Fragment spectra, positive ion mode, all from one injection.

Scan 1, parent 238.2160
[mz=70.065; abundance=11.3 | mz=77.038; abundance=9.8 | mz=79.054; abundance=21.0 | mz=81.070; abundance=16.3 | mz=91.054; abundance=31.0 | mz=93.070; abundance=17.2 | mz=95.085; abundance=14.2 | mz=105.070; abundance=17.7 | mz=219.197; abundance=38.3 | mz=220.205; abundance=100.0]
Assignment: Composition C15H28NO+; not identified further. Estimated probability 0.99. tR 7.3 min.
Peak formulas, by exact mass: 220.205 C15H26N+ loss of H2O; 105.070 C8H9+ loss of C7H19NO; 95.085 C7H11+ loss of C8H17NO; 93.070 C7H9+ loss of C8H19NO; 91.054 C7H7+ loss of C8H21NO; 81.070 C6H9+ loss of C9H19NO; 79.054 C6H7+ loss of C9H21NO; 77.038 C6H5+ loss of C9H23NO; 70.065 C4H8N+ loss of C11H20O

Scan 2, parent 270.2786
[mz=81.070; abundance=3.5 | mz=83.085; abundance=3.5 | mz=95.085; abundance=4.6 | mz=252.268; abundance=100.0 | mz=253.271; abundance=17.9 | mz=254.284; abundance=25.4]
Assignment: Ion C17H36NO+, likely [M+H]+ of C17H35NO; structure open. Estimated probability 0.92. tR 9.1 min.
Peak formulas, by exact mass: 252.268 C17H34N+ loss of H2O; 95.085 C7H11+ loss of C10H25NO

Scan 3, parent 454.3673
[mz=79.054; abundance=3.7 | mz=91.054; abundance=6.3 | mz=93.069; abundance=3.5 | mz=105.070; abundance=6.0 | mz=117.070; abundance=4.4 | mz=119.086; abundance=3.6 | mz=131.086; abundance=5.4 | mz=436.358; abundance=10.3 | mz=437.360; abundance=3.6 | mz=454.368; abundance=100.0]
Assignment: Composition C30H48NO2+; not identified further. Estimated probability 0.99. tR 6.5 min.
Peak formulas, by exact mass: 454.368 C30H48NO2+ precursor; 436.358 C30H46NO+ loss of H2O; 131.086 C10H11+; 119.086 C9H11+; 117.070 C9H9+; 105.070 C8H9+; 93.069 C7H9+; 91.054 C7H7+; 79.054 C6H7+

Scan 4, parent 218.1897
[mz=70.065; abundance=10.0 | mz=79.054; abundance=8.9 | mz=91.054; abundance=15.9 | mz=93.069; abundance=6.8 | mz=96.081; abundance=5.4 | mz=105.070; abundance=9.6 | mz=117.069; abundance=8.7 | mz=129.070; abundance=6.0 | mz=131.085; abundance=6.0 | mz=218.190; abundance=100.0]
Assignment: Ion formula probably C15H24N+. Estimated probability 0.79. tR 6.5 min.
Peak formulas, by exact mass: 218.190 C15H24N+ precursor; 131.085 C10H11+ loss of C5H13N; 117.069 C9H9+ loss of C6H15N; 105.070 C8H9+ loss of C7H15N; 96.081 C6H10N+ loss of C9H14; 93.069 C7H9+ loss of C8H15N; 91.054 C7H7+ loss of C8H17N; 79.054 C6H7+ loss of C9H17N; 70.065 C4H8N+ loss of C11H16

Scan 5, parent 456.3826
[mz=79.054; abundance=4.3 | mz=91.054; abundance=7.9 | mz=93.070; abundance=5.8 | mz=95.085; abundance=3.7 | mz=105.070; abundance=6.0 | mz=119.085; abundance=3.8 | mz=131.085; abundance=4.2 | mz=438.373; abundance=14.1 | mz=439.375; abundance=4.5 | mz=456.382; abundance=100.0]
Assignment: Composition C30H50NO2+; not identified further. Estimated probability 0.92. tR 6.8 min.
Peak formulas, by exact mass: 456.382 C30H50NO2+ precursor; 438.373 C30H48NO+ loss of H2O; 131.085 C10H11+; 119.085 C9H11+; 105.070 C8H9+; 95.085 C7H11+; 93.070 C7H9+; 91.054 C7H7+; 79.054 C6H7+

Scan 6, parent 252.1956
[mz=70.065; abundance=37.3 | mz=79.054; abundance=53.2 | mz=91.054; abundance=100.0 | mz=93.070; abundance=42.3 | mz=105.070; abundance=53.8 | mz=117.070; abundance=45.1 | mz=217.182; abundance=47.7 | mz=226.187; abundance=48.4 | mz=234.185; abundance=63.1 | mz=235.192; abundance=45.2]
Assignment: Composition C15H26NO2+; not identified further. Estimated probability 0.99. tR 6.0 min.
Peak formulas, by exact mass: 234.185 C15H24NO+ loss of H2O; 117.070 C9H9+ loss of C6H17NO2; 105.070 C8H9+ loss of C7H17NO2; 93.070 C7H9+ loss of C8H17NO2; 91.054 C7H7+ loss of C8H19NO2; 79.054 C6H7+ loss of C9H19NO2; 70.065 C4H8N+ loss of C11H18O2

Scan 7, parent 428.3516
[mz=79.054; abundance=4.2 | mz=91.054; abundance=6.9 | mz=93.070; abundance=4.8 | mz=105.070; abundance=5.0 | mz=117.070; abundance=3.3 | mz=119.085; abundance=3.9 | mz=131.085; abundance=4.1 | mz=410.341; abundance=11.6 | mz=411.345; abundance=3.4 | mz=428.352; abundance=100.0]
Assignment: Ion C28H46NO2+, likely [M+H]+ of C28H45NO2; structure open. Estimated probability 0.83. tR 9.2 min.
Peak formulas, by exact mass: 428.352 C28H46NO2+ precursor; 410.341 C28H44NO+ loss of H2O; 131.085 C10H11+; 119.085 C9H11+; 117.070 C9H9+; 105.070 C8H9+; 93.070 C7H9+; 91.054 C7H7+; 79.054 C6H7+

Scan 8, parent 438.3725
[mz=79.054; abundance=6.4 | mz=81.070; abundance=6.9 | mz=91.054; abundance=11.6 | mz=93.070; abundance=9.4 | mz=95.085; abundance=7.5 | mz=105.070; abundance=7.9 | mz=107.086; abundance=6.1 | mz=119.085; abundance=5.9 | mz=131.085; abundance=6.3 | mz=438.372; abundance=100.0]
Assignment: Ion formula probably C30H48NO+. Estimated probability 0.70. tR 7.3 min.
Peak formulas, by exact mass: 438.372 C30H48NO+ precursor; 131.085 C10H11+; 119.085 C9H11+; 107.086 C8H11+; 105.070 C8H9+; 95.085 C7H11+; 93.070 C7H9+; 91.054 C7H7+; 81.070 C6H9+; 79.054 C6H7+

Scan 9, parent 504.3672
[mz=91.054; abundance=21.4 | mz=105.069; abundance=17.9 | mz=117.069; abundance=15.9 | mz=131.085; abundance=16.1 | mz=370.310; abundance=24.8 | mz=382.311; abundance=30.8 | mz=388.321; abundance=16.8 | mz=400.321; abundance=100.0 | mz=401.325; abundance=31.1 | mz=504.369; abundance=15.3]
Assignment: Composition C30H50NO5+; not identified further. Estimated probability 0.99. tR 8.2 min.
Peak formulas, by exact mass: 504.369 C30H50NO5+ precursor; 400.321 C26H42NO2+ loss of C4H8O3; 388.321 C25H42NO2+ loss of C5H8O3; 382.311 C26H40NO+ loss of C4H10O4; 370.310 C25H40NO+ loss of C5H10O4; 131.085 C10H11+; 117.069 C9H9+; 105.069 C8H9+; 91.054 C7H7+

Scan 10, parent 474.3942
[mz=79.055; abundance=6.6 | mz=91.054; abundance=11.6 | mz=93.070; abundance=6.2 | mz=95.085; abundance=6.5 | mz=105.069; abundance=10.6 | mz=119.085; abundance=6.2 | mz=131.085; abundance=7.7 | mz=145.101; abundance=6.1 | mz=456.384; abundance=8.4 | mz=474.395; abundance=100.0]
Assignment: Ion C30H52NO3+, likely [M+H]+ of C30H51NO3; structure open. Estimated probability 0.77. tR 8.5 min.
Peak formulas, by exact mass: 474.395 C30H52NO3+ precursor; 456.384 C30H50NO2+ loss of H2O; 145.101 C11H13+; 131.085 C10H11+; 119.085 C9H11+; 105.069 C8H9+; 95.085 C7H11+; 93.070 C7H9+; 91.054 C7H7+; 79.055 C6H7+

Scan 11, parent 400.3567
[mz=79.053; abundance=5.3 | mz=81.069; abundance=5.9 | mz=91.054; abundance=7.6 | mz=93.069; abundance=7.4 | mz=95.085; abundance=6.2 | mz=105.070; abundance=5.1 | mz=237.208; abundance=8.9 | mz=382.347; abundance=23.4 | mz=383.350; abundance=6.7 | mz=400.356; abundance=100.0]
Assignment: Ion C27H46NO+, likely [M+H]+ of C27H45NO; structure open. Likely class: Steroids and steroid derivatives. Estimated probability 0.82. tR 6.9 min.
Peak formulas, by exact mass: 400.356 C27H46NO+ precursor; 382.347 C27H44N+ loss of H2O; 105.070 C8H9+; 95.085 C7H11+; 93.069 C7H9+; 91.054 C7H7+; 81.069 C6H9+; 79.053 C6H7+

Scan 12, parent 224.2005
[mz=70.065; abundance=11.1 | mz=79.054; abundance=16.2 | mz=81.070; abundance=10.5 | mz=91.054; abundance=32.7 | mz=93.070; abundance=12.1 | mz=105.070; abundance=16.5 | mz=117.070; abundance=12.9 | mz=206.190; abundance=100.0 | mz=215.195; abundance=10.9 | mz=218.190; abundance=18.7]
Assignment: Composition C14H26NO+; not identified further. Estimated probability 0.97. tR 6.4 min.
Peak formulas, by exact mass: 206.190 C14H24N+ loss of H2O; 117.070 C9H9+ loss of C5H17NO; 105.070 C8H9+ loss of C6H17NO; 93.070 C7H9+ loss of C7H17NO; 91.054 C7H7+ loss of C7H19NO; 81.070 C6H9+ loss of C8H17NO; 79.054 C6H7+ loss of C8H19NO; 70.065 C4H8N+ loss of C10H18O

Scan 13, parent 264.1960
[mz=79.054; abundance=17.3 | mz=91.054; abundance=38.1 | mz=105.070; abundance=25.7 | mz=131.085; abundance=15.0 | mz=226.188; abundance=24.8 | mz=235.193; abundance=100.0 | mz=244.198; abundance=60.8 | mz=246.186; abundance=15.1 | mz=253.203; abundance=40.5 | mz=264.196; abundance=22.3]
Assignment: Composition C16H26NO2+; not identified further. Estimated probability 0.99. tR 5.8 min.
Peak formulas, by exact mass: 264.196 C16H26NO2+ precursor; 246.186 C16H24NO+ loss of H2O; 131.085 C10H11+ loss of C6H15NO2; 105.070 C8H9+ loss of C8H17NO2; 91.054 C7H7+ loss of C9H19NO2; 79.054 C6H7+ loss of C10H19NO2

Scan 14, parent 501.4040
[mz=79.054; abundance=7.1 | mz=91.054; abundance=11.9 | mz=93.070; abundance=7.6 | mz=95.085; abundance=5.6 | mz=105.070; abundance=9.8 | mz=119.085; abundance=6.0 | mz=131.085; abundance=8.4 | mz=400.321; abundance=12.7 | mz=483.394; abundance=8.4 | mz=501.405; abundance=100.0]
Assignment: Ion formula probably C31H53N2O3+. Estimated probability 0.69. tR 8.2 min.
Peak formulas, by exact mass: 501.405 C31H53N2O3+ precursor; 483.394 C31H51N2O2+ loss of H2O; 400.321 C26H42NO2+ loss of C5H11NO; 131.085 C10H11+; 119.085 C9H11+; 105.070 C8H9+; 95.085 C7H11+; 93.070 C7H9+; 91.054 C7H7+; 79.054 C6H7+

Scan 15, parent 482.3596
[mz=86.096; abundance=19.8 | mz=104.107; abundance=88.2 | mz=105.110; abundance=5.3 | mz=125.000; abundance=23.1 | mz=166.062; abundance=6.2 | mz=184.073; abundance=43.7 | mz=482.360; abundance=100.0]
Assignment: LPC O-16:0, C24H52NO6P, [M+H]+ (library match). Compound class: ether lysophosphatidylcholine. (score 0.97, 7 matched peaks). tR 10.2 min.
Peak formulas, by exact mass: 482.360 C24H53NO6P+ precursor; 184.073 C5H15NO4P+; 166.062 C5H13NO3P+; 125.000 C2H6O4P+; 104.107 C5H14NO+; 86.096 C5H12N+

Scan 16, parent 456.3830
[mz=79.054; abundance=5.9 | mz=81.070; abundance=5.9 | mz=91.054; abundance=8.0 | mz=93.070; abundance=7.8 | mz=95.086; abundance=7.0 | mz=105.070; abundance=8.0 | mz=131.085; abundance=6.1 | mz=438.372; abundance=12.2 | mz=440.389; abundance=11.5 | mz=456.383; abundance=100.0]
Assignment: Ion C30H50NO2+, likely [M+H]+ of C30H49NO2; structure open. Estimated probability 0.76. tR 7.3 min.
Peak formulas, by exact mass: 456.383 C30H50NO2+ precursor; 438.372 C30H48NO+ loss of H2O; 131.085 C10H11+; 105.070 C8H9+; 95.086 C7H11+; 93.070 C7H9+; 91.054 C7H7+; 81.070 C6H9+; 79.054 C6H7+

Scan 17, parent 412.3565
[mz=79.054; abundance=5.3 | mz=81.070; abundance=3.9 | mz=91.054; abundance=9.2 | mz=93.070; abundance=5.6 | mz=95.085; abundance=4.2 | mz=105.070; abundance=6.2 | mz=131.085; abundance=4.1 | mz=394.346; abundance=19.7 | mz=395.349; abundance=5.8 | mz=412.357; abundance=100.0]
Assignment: Best formula C28H45NO as [M+H]+; not identified further. tR 6.8 min.
Peak formulas, by exact mass: 412.357 C28H46NO+ precursor; 394.346 C28H44N+ loss of H2O; 131.085 C10H11+; 105.070 C8H9+; 95.085 C7H11+; 93.070 C7H9+; 91.054 C7H7+; 81.070 C6H9+; 79.054 C6H7+

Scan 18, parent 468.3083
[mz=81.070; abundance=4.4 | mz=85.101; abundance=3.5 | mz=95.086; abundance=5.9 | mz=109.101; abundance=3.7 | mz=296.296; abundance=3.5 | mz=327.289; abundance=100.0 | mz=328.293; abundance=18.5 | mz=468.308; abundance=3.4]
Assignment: LPE 17:0, C22H46NO7P, [M+H]+; lysophosphatidylethanolamine by its class-specific fragments. tR 10.1 min.
Peak formulas, by exact mass: 468.308 C22H47NO7P+ precursor; 327.289 C20H39O3+ loss of C2H8NO4P; 95.086 C7H11+; 81.070 C6H9+

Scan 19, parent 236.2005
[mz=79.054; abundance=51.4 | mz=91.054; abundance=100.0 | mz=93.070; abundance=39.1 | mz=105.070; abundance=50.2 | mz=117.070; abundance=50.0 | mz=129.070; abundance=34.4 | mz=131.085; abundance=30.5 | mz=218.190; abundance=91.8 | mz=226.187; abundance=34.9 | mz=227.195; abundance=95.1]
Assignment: Composition C15H26NO+; not identified further. Estimated probability 0.99. tR 6.4 min.
Peak formulas, by exact mass: 218.190 C15H24N+ loss of H2O; 129.070 C10H9+ loss of C5H17NO; 117.070 C9H9+ loss of C6H17NO; 105.070 C8H9+ loss of C7H17NO; 93.070 C7H9+ loss of C8H17NO; 91.054 C7H7+ loss of C8H19NO; 79.054 C6H7+ loss of C9H19NO

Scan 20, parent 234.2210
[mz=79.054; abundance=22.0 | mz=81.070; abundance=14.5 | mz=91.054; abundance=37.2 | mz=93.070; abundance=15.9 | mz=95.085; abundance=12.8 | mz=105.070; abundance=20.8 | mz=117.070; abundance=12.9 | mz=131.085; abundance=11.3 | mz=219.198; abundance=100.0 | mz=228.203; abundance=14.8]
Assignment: Composition C16H28N+; not identified further. Estimated probability 0.95. tR 7.0 min.
Peak formulas, by exact mass: 117.070 C9H9+ loss of C7H19N; 105.070 C8H9+ loss of C8H19N; 95.085 C7H11+ loss of C9H17N; 93.070 C7H9+ loss of C9H19N; 91.054 C7H7+ loss of C9H21N; 81.070 C6H9+ loss of C10H19N; 79.054 C6H7+ loss of C10H21N

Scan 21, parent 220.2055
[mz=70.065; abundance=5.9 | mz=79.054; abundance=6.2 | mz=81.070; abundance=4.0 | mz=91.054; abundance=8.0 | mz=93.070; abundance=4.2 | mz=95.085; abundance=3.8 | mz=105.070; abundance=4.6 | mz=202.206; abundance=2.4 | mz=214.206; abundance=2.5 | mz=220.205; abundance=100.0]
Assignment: Composition C15H26N+; not identified further. Estimated probability 0.99. tR 7.4 min.
Peak formulas, by exact mass: 220.205 C15H26N+ precursor; 105.070 C8H9+ loss of C7H17N; 95.085 C7H11+ loss of C8H15N; 93.070 C7H9+ loss of C8H17N; 91.054 C7H7+ loss of C8H19N; 81.070 C6H9+ loss of C9H17N; 79.054 C6H7+ loss of C9H19N; 70.065 C4H8N+ loss of C11H18

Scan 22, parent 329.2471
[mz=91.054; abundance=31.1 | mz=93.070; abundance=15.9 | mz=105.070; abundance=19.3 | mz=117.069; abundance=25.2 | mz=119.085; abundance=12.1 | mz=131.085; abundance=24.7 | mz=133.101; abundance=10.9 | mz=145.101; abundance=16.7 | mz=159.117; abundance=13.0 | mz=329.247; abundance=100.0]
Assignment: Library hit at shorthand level: FA 22:6 | C22H32O2 | [M+H]+. (fatty acid). tR 11.4 min.
Peak formulas, by exact mass: 329.247 C22H33O2+ precursor; 159.117 C12H15+ loss of C10H18O2; 145.101 C11H13+ loss of C11H20O2; 133.101 C10H13+ loss of C12H20O2; 131.085 C10H11+ loss of C12H22O2; 119.085 C9H11+; 117.069 C9H9+; 105.070 C8H9+; 93.070 C7H9+; 91.054 C7H7+

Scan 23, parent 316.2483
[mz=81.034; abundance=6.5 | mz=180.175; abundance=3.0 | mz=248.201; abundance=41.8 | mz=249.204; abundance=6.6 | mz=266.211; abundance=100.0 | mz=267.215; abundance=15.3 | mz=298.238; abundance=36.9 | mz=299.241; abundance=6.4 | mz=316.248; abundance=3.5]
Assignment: Composition C17H34NO4+; not identified further. Estimated probability 1.00. tR 5.6 min.
Peak formulas, by exact mass: 316.248 C17H34NO4+ precursor; 298.238 C17H32NO3+ loss of H2O; 266.211 C16H28NO2+ loss of CH6O2; 248.201 C16H26NO+ loss of CH8O3; 81.034 C5H5O+

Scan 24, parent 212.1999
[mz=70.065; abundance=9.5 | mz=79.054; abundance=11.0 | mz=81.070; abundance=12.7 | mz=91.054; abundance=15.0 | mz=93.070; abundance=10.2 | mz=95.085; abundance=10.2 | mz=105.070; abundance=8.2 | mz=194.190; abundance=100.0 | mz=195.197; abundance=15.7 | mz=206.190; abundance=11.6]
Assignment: Ion C13H26NO+, likely [M+H]+ of C13H25NO; structure open. Estimated probability 0.79. tR 6.7 min.
Peak formulas, by exact mass: 194.190 C13H24N+ loss of H2O; 105.070 C8H9+ loss of C5H17NO; 95.085 C7H11+ loss of C6H15NO; 93.070 C7H9+ loss of C6H17NO; 91.054 C7H7+ loss of C6H19NO; 81.070 C6H9+ loss of C7H17NO; 79.054 C6H7+ loss of C7H19NO; 70.065 C4H8N+ loss of C9H18O

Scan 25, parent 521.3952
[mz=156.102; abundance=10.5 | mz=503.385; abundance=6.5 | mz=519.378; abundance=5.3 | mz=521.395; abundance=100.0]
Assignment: Composition C30H53N2O5+; not identified further. Estimated probability 0.90. tR 5.9 min.
Peak formulas, by exact mass: 521.395 C30H53N2O5+ precursor; 503.385 C30H51N2O4+ loss of H2O; 156.102 C8H14NO2+

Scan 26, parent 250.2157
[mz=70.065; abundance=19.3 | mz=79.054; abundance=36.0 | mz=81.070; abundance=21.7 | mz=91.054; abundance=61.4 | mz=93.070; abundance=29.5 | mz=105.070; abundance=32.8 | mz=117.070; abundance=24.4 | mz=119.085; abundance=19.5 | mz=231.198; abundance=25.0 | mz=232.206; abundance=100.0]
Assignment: Ion C16H28NO+, likely [M+H]+ of C16H27NO; structure open. Estimated probability 0.91. tR 7.4 min.
Peak formulas, by exact mass: 232.206 C16H26N+ loss of H2O; 119.085 C9H11+ loss of C7H17NO; 117.070 C9H9+ loss of C7H19NO; 105.070 C8H9+ loss of C8H19NO; 93.070 C7H9+ loss of C9H19NO; 91.054 C7H7+ loss of C9H21NO; 81.070 C6H9+ loss of C10H19NO; 79.054 C6H7+ loss of C10H21NO; 70.065 C4H8N+ loss of C12H20O

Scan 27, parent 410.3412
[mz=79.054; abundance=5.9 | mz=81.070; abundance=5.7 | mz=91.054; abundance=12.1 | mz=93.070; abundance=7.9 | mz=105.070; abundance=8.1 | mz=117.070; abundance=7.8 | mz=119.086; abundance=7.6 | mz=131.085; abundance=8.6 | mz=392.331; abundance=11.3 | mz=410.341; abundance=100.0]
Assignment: Ion formula probably C28H44NO+. Estimated probability 0.70. tR 6.6 min.
Peak formulas, by exact mass: 410.341 C28H44NO+ precursor; 392.331 C28H42N+ loss of H2O; 131.085 C10H11+; 119.086 C9H11+; 117.070 C9H9+; 105.070 C8H9+; 93.070 C7H9+; 91.054 C7H7+; 81.070 C6H9+; 79.054 C6H7+

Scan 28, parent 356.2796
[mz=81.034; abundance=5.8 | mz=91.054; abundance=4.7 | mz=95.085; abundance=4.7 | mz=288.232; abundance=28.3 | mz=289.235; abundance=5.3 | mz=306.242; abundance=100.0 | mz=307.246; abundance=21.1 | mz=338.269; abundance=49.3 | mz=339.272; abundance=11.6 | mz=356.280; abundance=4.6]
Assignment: Ion C20H38NO4+, likely [M+H]+ of C20H37NO4; structure open. Estimated probability 0.98. tR 6.4 min.
Peak formulas, by exact mass: 356.280 C20H38NO4+ precursor; 338.269 C20H36NO3+ loss of H2O; 306.242 C19H32NO2+ loss of CH6O2; 288.232 C19H30NO+ loss of CH8O3; 95.085 C7H11+; 91.054 C7H7+; 81.034 C5H5O+

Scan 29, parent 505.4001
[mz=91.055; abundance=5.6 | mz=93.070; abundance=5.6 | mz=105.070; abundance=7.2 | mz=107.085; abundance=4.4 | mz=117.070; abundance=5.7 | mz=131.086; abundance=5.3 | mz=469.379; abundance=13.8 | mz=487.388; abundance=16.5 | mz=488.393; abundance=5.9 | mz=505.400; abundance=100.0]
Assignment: Ion formula probably C30H53N2O4+. Estimated probability 0.74. tR 6.3 min.
Peak formulas, by exact mass: 505.400 C30H53N2O4+ precursor; 487.388 C30H51N2O3+ loss of H2O; 469.379 C30H49N2O2+ loss of 2 H2O; 131.086 C10H11+; 117.070 C9H9+; 107.085 C8H11+; 105.070 C8H9+; 93.070 C7H9+; 91.055 C7H7+

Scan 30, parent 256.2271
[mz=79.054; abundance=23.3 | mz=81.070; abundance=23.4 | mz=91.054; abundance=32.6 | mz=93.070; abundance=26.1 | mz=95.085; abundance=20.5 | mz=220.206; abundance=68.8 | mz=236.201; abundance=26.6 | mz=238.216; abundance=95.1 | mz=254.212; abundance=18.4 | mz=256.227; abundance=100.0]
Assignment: Ion C15H30NO2+, likely [M+H]+ of C15H29NO2; structure open. Estimated probability 0.93. tR 5.9 min.
Peak formulas, by exact mass: 256.227 C15H30NO2+ precursor; 238.216 C15H28NO+ loss of H2O; 220.206 C15H26N+ loss of 2 H2O; 95.085 C7H11+ loss of C8H19NO2; 93.070 C7H9+ loss of C8H21NO2; 91.054 C7H7+ loss of C8H23NO2; 81.070 C6H9+ loss of C9H21NO2; 79.054 C6H7+ loss of C9H23NO2

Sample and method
Sample origin: Leucetta (sponge)
Study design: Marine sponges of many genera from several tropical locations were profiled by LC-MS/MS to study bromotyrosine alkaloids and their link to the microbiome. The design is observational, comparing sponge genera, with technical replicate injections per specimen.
Setting: Solomon Islands
Method: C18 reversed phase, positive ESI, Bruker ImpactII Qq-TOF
Material: frozen sponge tissue
Extract: dichloromethane-methanol (1:1)
Dataset: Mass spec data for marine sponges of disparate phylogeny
